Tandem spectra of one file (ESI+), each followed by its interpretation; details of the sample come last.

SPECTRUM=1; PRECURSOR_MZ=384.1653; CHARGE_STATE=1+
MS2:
349.1287   999 = C18H21O7+ loss of H2O + NH3
367.1396   817 = C18H23O8+ loss of NH3
303.1233   603 = C17H19O5+ loss of CH7NO3
331.1180   515 = C18H19O6+ loss of 2 H2O + NH3
321.1340   488 = C17H21O6+ loss of CH5NO2
349.1655   452
331.1550   420
285.1126   358 = C17H17O4+ loss of CH9NO4
257.1177   308 = C16H17O3+ loss of C2H9NO5
285.1487   234
275.1281   207 = C16H19O4+ loss of C2H7NO4
384.1654   186 = C18H26NO8+ precursor
367.1767   185
289.1081   171 = C16H17O5+ loss of C2H9NO3
303.1594   162
229.1221   152 = C15H17O2+ loss of C3H9NO6
259.1328   150 = C16H19O3+ loss of C2H7NO5
313.1440   149
241.1227   147 = C16H17O2+ loss of C2H9NO6
366.1595   144
243.1017   144 = C15H15O3+ loss of C3H11NO5
215.1067   137 = C14H15O2+ loss of C4H11NO6
261.1116   130 = C15H17O4+ loss of C3H9NO4
307.1176   128 = C16H19O6+ loss of C2H7NO2
257.1519   123
213.1277   122 = C15H17O+ loss of C3H9NO7
203.1063   120 = C13H15O2+ loss of C5H11NO6
313.1075   118 = C18H17O5+ loss of H9NO3
171.1167   118 = C13H15+
321.0967   117 = C16H17O7+ loss of C2H9NO
157.1018   117 = C12H13+
201.0907   111 = C13H13O2+ loss of C5H13NO6
217.1231   106 = C14H17O2+ loss of C4H9NO6
267.1384   105
231.1386   105 = C15H19O2+ loss of C3H7NO6
271.1332   104 = C17H19O3+ loss of CH7NO5
Result: Ion C18H26NO8+, likely [M+NH4]+ of C18H22O8; structure open. (p = 0.97). tR 263 s.

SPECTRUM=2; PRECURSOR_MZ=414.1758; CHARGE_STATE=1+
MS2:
379.1395   999 = C19H23O8+ loss of H2O + NH3
361.1284   731 = C19H21O7+ loss of 2 H2O + NH3
333.1340   677 = C18H21O6+ loss of CH7NO3
397.1509   528 = C19H25O9+ loss of NH3
315.1230   521 = C18H19O5+ loss of CH9NO4
351.1445   420 = C18H23O7+ loss of CH5NO2
287.1281   339 = C17H19O4+ loss of C2H9NO5
361.1658   313
343.1178   302 = C19H19O6+ loss of H9NO3
379.1004   284
273.1130   237 = C16H17O4+ loss of C3H11NO5
333.0970   228 = C17H17O7+ loss of C2H11NO2
315.1602   223
241.1222   221 = C16H17O2+ loss of C3H11NO7
337.1293   211 = C17H21O7+ loss of C2H7NO2
297.1127   206 = C18H17O4+ loss of CH11NO5
269.1176   205 = C17H17O3+ loss of C2H11NO6
343.1548   204
319.1176   200 = C17H19O6+ loss of C2H9NO3
379.1772   192
361.0910   191
271.1330   188 = C17H19O3+ loss of C2H9NO6
305.1396   184 = C17H21O5+ loss of C2H7NO4
227.1065   176 = C15H15O2+ loss of C4H13NO7
287.0915   172 = C16H15O5+ loss of C3H13NO4
215.1069   170 = C14H15O2+ loss of C5H13NO7
245.1177   166 = C15H17O3+ loss of C4H11NO6
229.1232   164 = C15H17O2+ loss of C4H11NO7
243.1384   164 = C16H19O2+ loss of C3H9NO7
259.1331   155 = C16H19O3+ loss of C3H9NO6
291.1232   152 = C16H19O5+ loss of C3H9NO4
217.1229   145 = C14H17O2+ loss of C5H11NO7
259.0972   140
297.1493   140
255.1018   135 = C16H15O3+ loss of C3H13NO6
351.1072   134 = C17H19O8+ loss of C2H9NO
Result: Ion C19H28NO9+, likely [M+NH4]+ of C19H24O9; structure open. (p = 0.99). tR 263 s.

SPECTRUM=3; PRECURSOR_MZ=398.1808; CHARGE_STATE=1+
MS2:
363.1444   999 = C19H23O7+ loss of H2O + NH3
345.1339   625 = C19H21O6+ loss of 2 H2O + NH3
317.1388   619 = C18H21O5+ loss of CH7NO3
381.1586   599
299.1283   380 = C18H19O4+ loss of CH9NO4
363.1065   371
335.1498   305 = C18H23O6+ loss of CH5NO2
381.1171   286
317.1026   278 = C17H17O6+ loss of C2H11NO2
271.1332   273 = C17H19O3+ loss of C2H9NO5
398.1839   252 = C19H28NO8+ precursor
327.1234   237 = C19H19O5+ loss of H9NO3
289.1435   234 = C17H21O4+ loss of C2H7NO4
335.1125   230 = C17H19O7+ loss of C2H9NO
345.0963   194
229.1228   184 = C15H17O2+ loss of C4H11NO6
363.1815   162
257.1173   156 = C16H17O3+ loss of C3H11NO5
255.1381   156 = C17H19O2+ loss of C2H9NO6
253.1236   150
345.1707   150
303.1239   144 = C17H19O5+ loss of C2H9NO3
243.1370   135
243.1012   133
299.0919   127 = C17H15O5+ loss of C2H13NO3
380.1709   126 = C19H26NO7+ loss of H2O
281.1184   123 = C18H17O3+ loss of CH11NO5
245.1179   121 = C15H17O3+ loss of C4H11NO5
289.1072   120 = C16H17O5+ loss of C3H11NO3
211.1119   118 = C15H15O+ loss of C4H13NO7
271.0975   113 = C16H15O4+ loss of C3H13NO4
227.1068   110
273.1488   109 = C17H21O3+ loss of C2H7NO5
201.0915   108 = C13H13O2+ loss of C6H15NO6
301.1436   106 = C18H21O4+ loss of CH7NO4
327.1597   106
Result: Ion C19H28NO8+, likely [M+NH4]+ of C19H24O8; structure open. (p = 0.99). tR 263 s.

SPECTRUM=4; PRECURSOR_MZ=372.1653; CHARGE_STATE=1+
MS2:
337.1282   999 = C17H21O7+ loss of H2O + NH3
319.1178   614 = C17H19O6+ loss of 2 H2O + NH3
291.1228   563 = C16H19O5+ loss of CH7NO3
355.1387   546 = C17H23O8+ loss of NH3
309.1335   445 = C16H21O6+ loss of CH5NO2
273.1123   357 = C16H17O4+ loss of CH9NO4
245.1171   302 = C15H17O3+ loss of C2H9NO5
319.1543   294
337.1647   240
301.1437   200
291.1591   182
263.1275   179 = C15H19O4+ loss of C2H7NO4
229.1220   165 = C15H17O2+ loss of C2H9NO6
217.1222   162 = C14H17O2+ loss of C3H9NO6
301.1075   158 = C17H17O5+ loss of H9NO3
231.1016   154 = C14H15O3+ loss of C3H11NO5
277.1073   153 = C15H17O5+ loss of C2H9NO3
273.1485   151
203.1065   138 = C13H15O2+ loss of C4H11NO6
247.1335   120 = C15H19O3+ loss of C2H7NO5
227.1074   118 = C15H15O2+ loss of C2H11NO6
295.1173   118 = C15H19O6+ loss of C2H7NO2
337.0920   114
189.0908   113 = C12H13O2+ loss of C5H13NO6
249.1131   111 = C14H17O4+ loss of C3H9NO4
275.1278   107 = C16H19O4+ loss of CH7NO4
187.1112   106 = C13H15O+ loss of C4H11NO7
309.0972   102 = C15H17O7+ loss of C2H9NO
372.1667   101 = C17H26NO8+ precursor
355.1763   100
217.0879   95
231.1374   94 = C15H19O2+ loss of C2H7NO6
263.0928   94
219.1029   93
191.1064   92 = C12H15O2+ loss of C5H11NO6
185.0962   91 = C13H13O+ loss of C4H13NO7
Result: Ion C17H26NO8+, likely [M+NH4]+ of C17H22O8; structure open. (p = 0.96). tR 266 s.

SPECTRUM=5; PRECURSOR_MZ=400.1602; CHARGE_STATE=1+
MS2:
365.1227   999 = C18H21O8+ loss of H2O + NH3
347.1117   626
383.1306   611
319.1174   599 = C17H19O6+ loss of CH7NO3
347.1494   549
337.1279   507 = C17H21O7+ loss of CH5NO2
365.1605   448
301.1432   402
301.1070   397 = C17H17O5+ loss of CH9NO4
319.1538   373
273.1118   316 = C16H17O4+ loss of C2H9NO5
329.1384   267
229.1224   257 = C15H17O2+ loss of C3H9NO7
329.1013   231 = C18H17O6+ loss of H9NO3
291.1226   230 = C16H19O5+ loss of C2H7NO4
275.1277   210 = C16H19O4+ loss of C2H7NO5
305.1018   198 = C16H17O6+ loss of C2H9NO3
227.1075   186 = C15H15O2+ loss of C3H11NO7
383.1713   186
231.1018   182 = C14H15O3+ loss of C4H11NO6
255.1019   181 = C16H15O3+ loss of C2H11NO6
215.1073   177 = C14H15O2+ loss of C4H11NO7
257.1172   176 = C16H17O3+ loss of C2H9NO6
245.1172   168 = C15H17O3+ loss of C3H9NO6
305.1386   149 = C17H21O5+ loss of CH5NO4
277.1071   145 = C15H17O5+ loss of C3H9NO4
273.1485   141 = C17H21O3+ loss of CH5NO6
255.1398   141
283.1322   135
323.1131   134 = C16H19O7+ loss of C2H7NO2
259.1348   133
287.1281   132 = C17H19O4+ loss of CH7NO5
213.1268   130 = C15H17O+ loss of C3H9NO8
231.1376   128 = C15H19O2+ loss of C3H7NO7
173.0960   123 = C12H13O+
311.1282   120
Result: Ion C18H26NO9+, likely [M+NH4]+ of C18H22O9; structure open. (p = 0.98). tR 262 s.

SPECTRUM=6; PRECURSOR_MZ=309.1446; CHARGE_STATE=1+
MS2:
309.1440   999 = C15H21N2O5+ precursor
236.1155   853 = C12H16N2O3+•
204.0894   596 = C11H12N2O2+•
220.1336   382 = C13H18NO2+ loss of C2H3NO3
292.1180   359 = C15H18NO5+ loss of NH3
265.1552   352 = C14H21N2O3+ loss of CO2
205.0973   239 = C11H13N2O2+ loss of C4H8O3
291.1315   180
237.1243   174 = C12H17N2O3+ loss of C3H4O2
264.1235   172 = C14H18NO4+ loss of CH3NO
221.0937   142
248.1288   127 = C14H18NO3+ loss of CH3NO2
245.1171   126
192.1385   98 = C12H18NO+ loss of C3H3NO4
157.1012   95 = C12H13+ loss of C3H8N2O5
245.0754   93
124.0759   89 = C7H10NO+ loss of C8H11NO4
277.1219   86
175.1119   79 = C12H15O+ loss of C3H6N2O4
263.1271   77
203.0831   75
273.1095   75
159.1169   73 = C12H15+ loss of C3H6N2O5
189.0914   73 = C12H13O2+ loss of C3H8N2O3
161.0963   71 = C11H13O+ loss of C4H8N2O4
217.1226   70 = C14H17O2+ loss of CH4N2O3
231.1025   62 = C14H15O3+ loss of CH6N2O2
107.0856   59 = C8H11+
203.1068   59 = C13H15O2+ loss of C2H6N2O3
185.0962   58 = C13H13O+ loss of C2H8N2O4
143.0861   57 = C11H11+ loss of C4H10N2O5
227.1071   56
133.1015   56 = C10H13+ loss of C5H8N2O5
95.0493   54 = C6H7O+
152.1070   54 = C9H14NO+ loss of C6H7NO4
273.1497   53
Result: The ion is C15H21N2O5+. (p = 0.99). tR 265 s.

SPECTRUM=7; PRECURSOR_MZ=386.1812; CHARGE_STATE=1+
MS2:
87.0442   999 = C4H7O2+
351.1442   715 = C18H23O7+ loss of H2O + NH3
333.1334   436 = C18H21O6+ loss of 2 H2O + NH3
305.1386   378 = C17H21O5+ loss of CH7NO3
287.1280   339 = C17H19O4+ loss of CH9NO4
351.1068   335
369.1550   312 = C18H25O8+ loss of NH3
323.1127   255 = C16H19O7+ loss of C2H9NO
305.1019   228 = C16H17O6+ loss of C2H11NO2
315.1227   219 = C18H19O5+ loss of H9NO3
369.1168   218
323.1492   197 = C17H23O6+ loss of CH5NO2
333.0967   177
259.1331   169 = C16H19O3+ loss of C2H9NO5
89.0598   151 = C4H9O2+
245.1170   149 = C15H17O3+ loss of C3H11NO5
386.1868   149
127.0754   146 = C7H11O2+
291.1227   140 = C16H19O5+ loss of C2H9NO3
277.1072   133 = C15H17O5+ loss of C3H11NO3
241.1227   131 = C16H17O2+ loss of C2H11NO6
287.0917   124 = C16H15O5+ loss of C2H13NO3
259.0970   119 = C15H15O4+ loss of C3H13NO4
231.1014   113
269.1173   112 = C17H17O3+ loss of CH11NO5
333.1703   108
133.0861   101 = C6H13O3+
243.1385   100 = C16H19O2+ loss of C2H9NO6
273.1118   99 = C16H17O4+ loss of C2H11NO4
189.0910   95 = C12H13O2+ loss of C6H15NO6
227.1077   95 = C15H15O2+ loss of C3H13NO6
277.1433   95 = C16H21O4+ loss of C2H7NO4
217.1227   91 = C14H17O2+ loss of C4H11NO6
315.0858   89
233.1168   88 = C14H17O3+ loss of C4H11NO5
215.1075   84
Result: Ion C18H28NO8+, likely [M+NH4]+ of C18H24O8; structure open. (p = 0.99). tR 262 s.

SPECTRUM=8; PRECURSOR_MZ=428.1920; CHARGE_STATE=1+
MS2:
393.1558   999 = C20H25O8+ loss of H2O + NH3
375.1451   953 = C20H23O7+ loss of 2 H2O + NH3
393.1172   859
329.1389   666 = C19H21O5+ loss of CH9NO4
347.1499   663 = C19H23O6+ loss of CH7NO3
347.1125   633 = C18H19O7+ loss of C2H11NO2
375.1060   529
365.1198   435
357.1334   431 = C20H21O6+ loss of H9NO3
411.1276   419
411.1666   415 = C20H27O9+ loss of NH3
329.1018   376 = C18H17O6+ loss of C2H13NO3
301.1442   351 = C18H21O4+ loss of C2H9NO5
365.1650   337
301.1073   314 = C17H17O5+ loss of C3H13NO4
319.1180   275 = C17H19O6+ loss of C3H11NO3
283.1328   274 = C18H19O3+ loss of C2H11NO6
311.1278   269 = C19H19O4+ loss of CH11NO5
273.1128   268
287.1282   262 = C17H19O4+ loss of C3H11NO5
241.1229   261
255.1020   241
319.1548   217 = C18H23O5+ loss of C2H7NO4
255.1390   209 = C17H19O2+ loss of C3H11NO7
333.1331   205 = C18H21O6+ loss of C2H9NO3
257.1193   202
315.1228   197 = C18H19O5+ loss of C2H11NO4
227.1082   189
231.1017   185 = C14H15O3+ loss of C6H15NO6
287.0922   184
259.1322   181 = C16H19O3+ loss of C4H11NO6
215.1064   179 = C14H15O2+
259.0972   177
285.1130   165 = C17H17O4+ loss of C3H13NO5
269.1176   164 = C17H17O3+ loss of C3H13NO6
285.1491   164 = C18H21O3+ loss of C2H9NO6
Result: Ion C20H30NO9+, likely [M+NH4]+ of C20H26O9; structure open. (p = 0.98). tR 262 s.

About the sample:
Source given for the study: environmental samples
Mass spectrometer: Q Exactive
Setting: coral reef
Material: reef water dissolved organic matter
Study: Moorea2021 Diel PearlJam Recharge
Accession: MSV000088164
